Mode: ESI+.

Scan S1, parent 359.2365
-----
  200.147 / 100 C11H22NS+
  359.237 / 69 C18H35N2O3S+ precursor
  172.080 / 35 C8H14NOS+
  86.097 / 34 C5H12N+
  142.159 / 27 C9H20N+
  116.053 / 21 C5H10NS+
  256.227 / 16 C15H30NO2+
  69.070 / 15 C5H9+
  342.209 / 12 C18H32NO3S+
  132.102 / 11 C6H14NO2+
-----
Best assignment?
Likely formula C18H34N2O3S ([M+H]+, ion C18H35N2O3S+). (p = 0.96). Elutes at 6.2 min.
Structure candidates for C18H34N2O3S [M+H]+, most likely first: CCCCCCCCC1NC(C(=O)NC(C(=O)O)C(C)CC)CS1 (in silico) (0.18); CCCCCCCCC1NC(C(=O)NC(CC(C)C)C(=O)O)CS1 (in silico) (0.03); not listed (0.79)

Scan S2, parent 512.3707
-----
  104.107 / 100 C5H14NO+
  258.110 / 35 C8H21NO6P+
  184.074 / 19 C5H15NO4P+
  480.345 / 19 C24H51NO6P+
  86.097 / 15 C5H12N+
  125.000 / 9 C2H6O4P+
  181.026 / 5 C5H10O5P+
-----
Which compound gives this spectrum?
Likely formula C25H54NO7P ([M+H]+, ion C25H55NO7P+). (p = 0.99). Elutes at 6.3 min.
Structure candidates for C25H54NO7P [M+H]+, most likely first: 1-O-(2-methoxyhexadecyl)-glycerol-3-phosphocholine, CCCCCCCCCCCCCCC(COCC(O)COP(=O)([O-])OCC[N+](C)(C)C)OC (0.23); CCCCCCCCCCCCCCCC(OC)OCC(O)COP(=O)([O-])OCC[N+](C)(C)C (in silico) (0.13); not listed (0.64)

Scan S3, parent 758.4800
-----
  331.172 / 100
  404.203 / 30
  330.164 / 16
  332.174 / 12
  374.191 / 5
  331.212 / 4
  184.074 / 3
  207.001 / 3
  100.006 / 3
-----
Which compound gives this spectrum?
No annotation. Elutes at 7.3 min.

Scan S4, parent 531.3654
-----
  531.367 / 100 C30H52NaO6+ precursor
  195.099 / 38 C9H16NaO3+
  337.276 / 5
  312.014 / 4
  251.125 / 4 C12H20NaO4+
  527.850 / 4
  309.763 / 4
  357.954 / 4
  227.965 / 4
  226.015 / 4
-----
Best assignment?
The ion is C30H52NaO6+. (p = 0.90). Elutes at 8.5 min.

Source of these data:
Organism or sample type: Mus musculus
Instrument: Q Exactive
Extract: methanol-water (1:1)
Method: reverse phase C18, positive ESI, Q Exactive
Material: stomach
Project: ABX 3D Mouse Plates 1-16
